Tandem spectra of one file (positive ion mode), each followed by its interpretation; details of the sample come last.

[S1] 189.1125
**Main peaks (> 25 %)** 83.0858 [C6H11+]	111.0806 [C7H11O+]	189.1125 [C9H17O4+ precursor]	139.0755 [C8H11O2+]	157.0861 [C8H13O3+]
**Other peaks (≤ 25 %)** 143.1068 [C8H15O2+]	129.0911 [C7H13O2+]	93.0700 [C7H9+]	121.0649 [C8H9O+]	125.0962	95.0857	175.0967	97.0649	79.0545
Ion C9H17O4+, likely [M+H]+ of C9H16O4; structure open. Confidence 0.99. RT 365 s.
Ranked candidates for C9H16O4 [M+H]+: 0.52 Suberic acid monomethyl ester, COC(=O)CCCCCCC(=O)O | 0.10 Azelaic acid, O=C(O)CCCCCCCC(=O)O | 0.38 other

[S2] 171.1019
**Main peaks (> 25 %)** 83.0858 [C6H11+]	111.0806 [C7H11O+]
**Other peaks (≤ 25 %)** 93.0700 [C7H9+]	89.0711	97.0649 [C6H9O+]	125.0962 [C8H13O+]	95.0857 [C7H11+]	109.1013 [C8H13+]	139.0754 [C8H11O2+]	121.0649 [C8H9O+]	79.0545	157.0861	107.0856	111.0443	153.0912	135.1170	95.0492
Ion formula C9H15O3+; adduct and structure open. Confidence 1.00. RT 365 s.

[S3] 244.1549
**Main peaks (> 25 %)** 169.0861 [C9H13O3+]	109.0650 [C7H9O+]
**Other peaks (≤ 25 %)** 123.0805 [C8H11O+]	227.1282 [C12H19O4+]	186.0916	181.1225 [C11H17O2+]	209.1176 [C12H17O3+]	81.0702	111.0443	121.1015	99.0442	167.1070	141.0910	163.1121	209.1534
Ion formula C12H22NO4+; adduct and structure open. Confidence 1.00. RT 366 s.

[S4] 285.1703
**Main peaks (> 25 %)** 137.1326 [C10H17+]	211.0966 [C11H15O4+]	165.0912 [C10H13O2+]	193.0860	227.1279 [C12H19O4+]	203.1436 [C14H19O+]	267.1595 [C15H23O4+]	95.0856 [C7H11+]
**Other peaks (≤ 25 %)** 249.1487 [C15H21O3+]	123.0805 [C8H11O+]	81.0701 [C6H9+]	163.1119 [C11H15O+]	147.0806 [C10H11O+]	139.0754 [C8H11O2+]	285.1674 [C15H25O5+ precursor]	195.1378 [C12H19O2+]	107.0856 [C8H11+]	209.1171 [C12H17O3+]	221.1535 [C14H21O2+]	225.1118 [C12H17O4+]	203.1284 [C10H19O4+]	119.0857 [C9H11+]
Ion C15H25O5+, likely [M+H]+ of C15H24O5; structure open. Confidence 0.92. RT 367 s.

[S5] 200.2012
**Main peaks (> 25 %)** 127.1119 [C8H15O+]	200.2009 [C12H26NO+ precursor]	109.1014 [C8H13+]	127.0755	182.1905 [C12H24N+]	95.0857 [C7H11+]	81.0702 [C6H9+]
**Other peaks (≤ 25 %)** 128.9508	171.1046	83.0858 [C6H11+]	146.9613	109.0650	140.0790	122.1047	168.0742	147.1170	85.0650 [C5H9O+]	98.0601	99.0806 [C6H11O+]	185.1194	182.1257	136.1203
Ion formula C12H26NO+; adduct and structure open. Confidence 0.98. RT 368 s.

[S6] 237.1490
**Main peaks (> 25 %)** 237.1487 [C14H21O3+ precursor]	159.1170 [C12H15+]
**Other peaks (≤ 25 %)** 181.0861 [C10H13O3+]	219.1381 [C14H19O2+]	177.1276 [C12H17O+]	163.0755 [C10H11O2+]	137.0599 [C8H9O2+]	121.0649 [C8H9O+]	135.0805 [C9H11O+]	109.0649 [C7H9O+]	93.0700 [C7H9+]	131.0857 [C10H11+]	139.0754 [C8H11O2+]	119.0856 [C9H11+]	173.1327 [C13H17+]	99.0442 [C5H7O2+]	133.1012 [C10H13+]	107.0856 [C8H11+]	161.0962 [C11H13O+]	81.0701 [C6H9+]	201.1277 [C14H17O+]	121.1013 [C9H13+]
Ion formula C14H21O3+; adduct and structure open. Confidence 1.00. RT 370 s.

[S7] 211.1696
**Main peaks (> 25 %)** 107.0856 [C8H11+]	175.1482 [C13H19+]	105.0700 [C8H9+]	135.1168 [C10H15+]	193.1587 [C13H21O+]
**Other peaks (≤ 25 %)** 133.1012 [C10H13+]	119.0856	95.0856 [C7H11+]	81.0701 [C6H9+]	125.0962 [C8H13O+]	93.0700 [C7H9+]	123.1169 [C9H15+]	79.0545 [C6H7+]	109.1012 [C8H13+]	121.1012 [C9H13+]	99.0805 [C6H11O+]	211.1694 [C13H23O2+ precursor]	193.1229	87.0806 [C5H11O+]	147.1169 [C11H15+]	153.1274 [C10H17O+]	137.0961 [C9H13O+]
Ion C13H23O2+, likely [M+H]+ of C13H22O2; structure open. Confidence 0.90. RT 372 s.
Ranked candidates for C13H22O2 [M+H]+: 0.09 CC(=O)CCC=C(C)CCC(=O)C(C)C (in silico) | 0.07 C=C1CCC(O)C(C)(C)C1CCC(C)=O | 0.04 4-(4-hydroxy-2,6,6-trimethylcyclohexen-1-yl)butan-2-one, CC(=O)CCC1=C(C)CC(O)CC1(C)C | 0.80 other

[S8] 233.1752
**Main peaks (> 25 %)** 115.0755 [C6H11O2+]	81.0701 [C6H9+]	157.1225 [C9H17O2+]	97.0649 [C6H9O+]	99.0805 [C6H11O+]
**Other peaks (≤ 25 %)** 117.0910 [C6H13O2+]	95.0856 [C7H11+]	79.0545 [C6H7+]	119.0855 [C9H11+]	173.0963	159.1170	187.1117	145.1012 [C11H13+]	215.1061	173.1323	131.0856 [C10H11+]	101.0963 [C6H13O+]	187.1485	105.0700 [C8H9+]	87.0807	123.0804	133.1013
Ion formula C12H25O4+; adduct and structure open. Confidence 0.99. RT 373 s.

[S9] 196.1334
**Main peaks (> 25 %)** 178.1224 [C11H16NO+]	196.1330 [C11H18NO2+ precursor]
**Other peaks (≤ 25 %)** 95.0856 [C7H11+]	81.0701 [C6H9+]	161.1326	119.0857 [C9H11+]	150.0906 [C9H12NO+]	107.0856 [C8H11+]	120.0890	136.1205	163.0531	137.1326 [C10H17+]	105.0699 [C8H9+]	160.1210	138.0997	93.0700 [C7H9+]	179.1431	113.9638	178.0772	179.0845	133.1012 [C10H13+]	135.1163 [C10H15+]
Ion formula C11H18NO2+; adduct and structure open. Confidence 1.00. RT 374 s.

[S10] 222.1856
**Main peaks (> 25 %)** 177.1276 [C12H17O+]
**Other peaks (≤ 25 %)** 222.1855 [C14H24NO+ precursor]	137.0962	119.0856
Ion formula C14H24NO+; adduct and structure open. Confidence 0.99. RT 376 s.

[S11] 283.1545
**Main peaks (> 25 %)** 265.1437 [C15H21O4+]	247.1330 [C15H19O3+]	99.0442 [C5H7O2+]	205.1225 [C13H17O2+]	223.1324 [C13H19O3+]	219.1380 [C14H19O2+]	93.0701 [C7H9+]
**Other peaks (≤ 25 %)** 283.1528 [C15H23O5+ precursor]	109.0649 [C7H9O+]	121.1013 [C9H13+]	97.0649 [C6H9O+]	237.1475	109.1012 [C8H13+]	133.1013 [C10H13+]	225.1121 [C12H17O4+]	123.0805 [C8H11O+]	145.1012 [C11H13+]	119.0858 [C9H11+]	159.1171 [C12H15+]	85.0650 [C5H9O+]	179.1071 [C11H15O2+]	191.1066 [C12H15O2+]
Ion formula C15H23O5+; adduct and structure open. Confidence 1.00. RT 376 s.

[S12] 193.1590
**Main peaks (> 25 %)** 107.0856 [C8H11+]	105.0700 [C8H9+]	175.1482 [C13H19+]	120.0526	135.1168 [C10H15+]
**Other peaks (≤ 25 %)** 133.1012 [C10H13+]	193.1591 [C13H21O+ precursor]	119.0492	119.0856 [C9H11+]	147.1169 [C11H15+]	93.0700 [C7H9+]	175.1121	175.0756	79.0545 [C6H7+]	147.0805	95.0856 [C7H11+]	91.0543 [C7H7+]	81.0702 [C6H9+]	135.0806 [C9H11O+]	109.1013 [C8H13+]	121.1013 [C9H13+]	109.0649 [C7H9O+]
Ion formula C13H21O+; adduct and structure open. Confidence 1.00. RT 377 s.

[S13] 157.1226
**Main peaks (> 25 %)** 97.1013 [C7H13+]	97.0649 [C6H9O+]	81.0701 [C6H9+]	121.1012 [C9H13+]	115.0755 [C6H11O2+]	79.0545 [C6H7+]	83.0858 [C6H11+]	93.0700 [C7H9+]	139.1118 [C9H15O+]	95.0856 [C7H11+]
**Other peaks (≤ 25 %)** 125.0963 [C8H13O+]	111.1169 [C8H15+]	99.0806 [C6H11O+]	157.1224 [C9H17O2+ precursor]	142.0782	83.0494 [C5H7O+]	87.0806 [C5H11O+]	111.0805 [C7H11O+]	75.0443 [C3H7O2+]	129.0701	139.0755	97.0287
Ion formula C9H17O2+; adduct and structure open. Confidence 1.00. RT 378 s.

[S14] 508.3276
**Main peaks (> 25 %)** 508.3275 [C28H46NO7+ precursor]	110.0966 [C7H12N+]	490.3168 [C28H44NO6+]
**Other peaks (≤ 25 %)** 472.3061 [C28H42NO5+]	434.3271 [C26H44NO4+]	416.3164 [C26H42NO3+]	93.0700 [C7H9+]	89.0599	81.0701 [C6H9+]	82.0655	109.0651	133.0858	454.2944	95.0857	91.0543	135.0806	81.0338	151.0756	462.3228	107.0857	123.0804	119.0857
Ion formula C28H46NO7+; adduct and structure open. Confidence 1.00. RT 378 s.

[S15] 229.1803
**Main peaks (> 25 %)** 107.0856 [C8H11+]	175.1483 [C13H19+]	193.1589 [C13H21O+]	229.1786 [C13H25O3+ precursor]	105.0700 [C8H9+]	135.1169 [C10H15+]	95.0493 [C6H7O+]
**Other peaks (≤ 25 %)** 96.0526	133.1013 [C10H13+]	211.1694 [C13H23O2+]	119.0857 [C9H11+]	95.0856 [C7H11+]	81.0702 [C6H9+]	93.0701 [C7H9+]	123.1169 [C9H15+]	109.1013 [C8H13+]	125.0963 [C8H13O+]	183.0572	87.0806 [C5H11O+]	79.0545 [C6H7+]	121.1014 [C9H13+]	137.0964
Ion C13H25O3+, likely [M+H]+ of C13H24O3; structure open. Confidence 0.97. RT 378 s.

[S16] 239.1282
**Main peaks (> 25 %)** 125.0962 [C8H13O+]	137.0962 [C9H13O+]	85.0286 [C4H5O2+]	179.1068 [C11H15O2+]	221.1175 [C13H17O3+]	239.1280 [C13H19O4+ precursor]	107.0856 [C8H11+]	123.0805 [C8H11O+]	161.0962 [C11H13O+]	95.0856 [C7H11+]	163.0755 [C10H11O2+]	97.0649 [C6H9O+]	139.0754 [C8H11O2+]	203.1067 [C13H15O2+]	197.1172 [C11H17O3+]
**Other peaks (≤ 25 %)** 153.0911 [C9H13O2+]	121.0649 [C8H9O+]	155.1067 [C9H15O2+]	109.1013 [C8H13+]	109.0649 [C7H9O+]	181.0860 [C10H13O3+]	193.1224 [C12H17O2+]
Ion C13H19O4+, likely [M+H]+ of C13H18O4; structure open. Confidence 0.96. RT 379 s.

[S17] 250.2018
**Main peaks (> 25 %)** 157.1225 [C9H17O2+]	99.0805 [C6H11O+]	233.1750 [C12H25O4+]	115.0755 [C6H11O2+]	81.0701 [C6H9+]
**Other peaks (≤ 25 %)** 117.0910 [C6H13O2+]	173.0809	101.0963 [C6H13O+]	159.0656	232.1329	101.0598 [C5H9O2+]	209.1157	97.0648 [C6H9O+]	87.0441 [C4H7O2+]	233.1194	79.0545 [C6H7+]	175.1330 [C9H19O3+]	89.0599 [C4H9O2+]	204.1391	218.0820	190.0862	100.0757
Ion C12H28NO4+, likely [M+NH4]+ of C12H24O4; structure open. Confidence 0.95. RT 381 s.

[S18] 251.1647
**Main peaks (> 25 %)** 251.1642 [C15H23O3+ precursor]	169.1224 [C10H17O2+]	133.1012 [C10H13+]	233.1537 [C15H21O2+]	93.0700 [C7H9+]	151.1118 [C10H15O+]
**Other peaks (≤ 25 %)** 111.0805 [C7H11O+]	123.0805 [C8H11O+]	83.0493 [C5H7O+]	175.1118 [C12H15O+]	85.0650 [C5H9O+]	109.0648 [C7H9O+]	215.1432 [C15H19O+]	135.0805 [C9H11O+]	191.1430 [C13H19O+]	105.0699 [C8H9+]	107.0856 [C8H11+]	125.0961 [C8H13O+]	173.1325 [C13H17+]	149.0963 [C10H13O+]	233.1181	113.0598 [C6H9O2+]
Ion formula C15H23O3+; adduct and structure open. Confidence 1.00. RT 384 s.

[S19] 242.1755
**Main peaks (> 25 %)** 161.1325 [C12H17+]	179.1431 [C12H19O+]	189.1273 [C13H17O+]	207.1380 [C13H19O2+]	95.0856 [C7H11+]
**Other peaks (≤ 25 %)** 171.1168 [C13H15+]	119.0856 [C9H11+]	81.0701 [C6H9+]	133.1012 [C10H13+]	225.1485 [C13H21O3+]	123.0804 [C8H11O+]	137.1325 [C10H17+]	105.0699 [C8H9+]	135.1168 [C10H15+]	147.1168 [C11H15+]	121.1012 [C9H13+]	97.0648 [C6H9O+]	83.0857 [C6H11+]	93.0700 [C7H9+]	91.0542 [C7H7+]	107.0856 [C8H11+]	109.0648 [C7H9O+]
Ion formula C13H24NO3+; adduct and structure open. Confidence 0.99. RT 385 s.

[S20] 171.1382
**Main peaks (> 25 %)** 95.0856 [C7H11+]	135.1168 [C10H15+]	153.1275 [C10H17O+]	109.1013 [C8H13+]	93.0700 [C7H9+]	107.0856 [C8H11+]
**Other peaks (≤ 25 %)** 97.0649 [C6H9O+]	81.0701 [C6H9+]	171.1376 [C10H19O2+ precursor]	83.0857 [C6H11+]	89.0711	111.1169 [C8H15+]	111.0805 [C7H11O+]	79.0545 [C6H7+]	85.0650 [C5H9O+]	125.0962	83.0493
Ion C10H19O2+, likely [M+H]+ of C10H18O2; structure open. Confidence 0.99. RT 385 s.
Ranked candidates for C10H18O2 [M+H]+: 0.21 3-propan-2-ylheptane-2,6-dione, CC(=O)CCC(C(C)=O)C(C)C | 0.08 delta-Decalactone, CCCCCC1CCCC(=O)O1 | 0.04 decane-2,9-dione, CC(=O)CCCCCCC(C)=O | 0.67 other

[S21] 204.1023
**Main peaks (> 25 %)** 204.1021 [C12H14NO2+ precursor]	176.0707 [C10H10NO2+]
**Other peaks (≤ 25 %)** 148.0393 [C8H6NO2+]	130.0288	176.1063 [C11H14NO+]	161.0836 [C10H11NO+•]	133.0285 [C8H5O2+]	133.0649 [C9H9O+]	189.0780	148.1120 [C10H14N+]	138.0550	160.0754	163.0752	174.0546	161.1195	127.0753	105.0334
Ion formula C12H14NO2+; adduct and structure open. Confidence 0.98. RT 386 s.

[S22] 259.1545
**Main peaks (> 25 %)** 125.0961 [C8H13O+]	97.1013 [C7H13+]	189.1121 [C9H17O4+]	203.1278 [C10H19O4+]	107.0856 [C8H11+]	259.1543 [C13H23O5+ precursor]
**Other peaks (≤ 25 %)** 113.0597 [C6H9O2+]	135.0805 [C9H11O+]	224.1367	114.0631	83.0858 [C6H11+]	111.0805 [C7H11O+]	153.0910 [C9H13O2+]	242.1470	112.0837	171.1016 [C9H15O3+]	79.0545 [C6H7+]	93.0701 [C7H9+]	81.0701 [C6H9+]	157.1012 [C12H13+]	206.1262	196.1417
Ion formula C13H23O5+; adduct and structure open. Confidence 1.00. RT 387 s.

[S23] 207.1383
**Main peaks (> 25 %)** 207.1380 [C13H19O2+ precursor]	189.1274 [C13H17O+]	149.0962 [C10H13O+]
**Other peaks (≤ 25 %)** 161.0962 [C11H13O+]	147.1170 [C11H15+]	89.0599	189.0907	161.1327 [C12H17+]	119.0857 [C9H11+]	133.1013 [C10H13+]	105.0700 [C8H9+]	123.0805 [C8H11O+]	151.0755 [C9H11O2+]	107.0857 [C8H11+]	147.0805 [C10H11O+]	109.0649 [C7H9O+]	165.1275 [C11H17O+]	121.1013 [C9H13+]	93.0701 [C7H9+]	99.0442 [C5H7O2+]	171.1168 [C13H15+]	155.0705
Ion formula C13H19O2+; adduct and structure open. Confidence 1.00. Co-elutes with S19, which gives this ion as a fragment: possibly formed in the source. RT 387 s.

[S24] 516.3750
**Main peaks (> 25 %)** 133.0860 [C6H13O3+]	115.0755 [C6H11O2+]	173.1174 [C9H17O3+]	75.0444 [C3H7O2+]	191.1280 [C9H19O4+]	117.0911 [C6H13O2+]	89.0599 [C4H9O2+]	99.0806 [C6H11O+]	113.0599 [C6H9O2+]
**Other peaks (≤ 25 %)** 97.0649 [C6H9O+]	499.3487 [C24H51O10+]	249.1696 [C12H25O5+]	103.0755 [C5H11O2+]	307.2118	99.0442 [C5H7O2+]	131.0705 [C6H11O3+]	101.0599 [C5H9O2+]	87.0442 [C4H7O2+]	175.1330 [C9H19O3+]	147.1017 [C7H15O3+]	161.1178 [C8H17O3+]	231.1595 [C12H23O4+]
Ion C24H54NO10+, likely [M+NH4]+ of C24H50O10; structure open. Confidence 0.94. RT 388 s.

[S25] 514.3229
**Main peaks (> 25 %)** 99.0442 [C5H7O2+]	89.0599 [C4H9O2+]	133.0860 [C6H13O3+]	99.0806 [C6H11O+]
**Other peaks (≤ 25 %)** 177.1123 [C8H17O4+]	497.2966 [C23H45O11+]	303.1801	81.0701 [C6H9+]	87.0443 [C4H7O2+]	143.1068 [C8H15O2+]	347.2074	117.0546 [C5H9O3+]	231.1593 [C12H23O4+]	215.1275 [C11H19O4+]	195.1227 [C8H19O5+]	151.0966	182.1541	187.1330	259.1533	83.0858	461.1757	143.0705
Ion C23H48NO11+, likely [M+NH4]+ of C23H44O11; structure open. Confidence 0.96. RT 389 s.

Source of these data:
Source given for the study: environmental samples
Instrument: Q Exactive
Preparation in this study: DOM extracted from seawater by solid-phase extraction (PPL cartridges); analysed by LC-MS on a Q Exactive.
Method: Q Exactive LC-MS
Material: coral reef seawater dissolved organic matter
Extract: solid-phase extraction (PPL)
Setting: coral reef
Project: DOM - Curacao Coral Reef
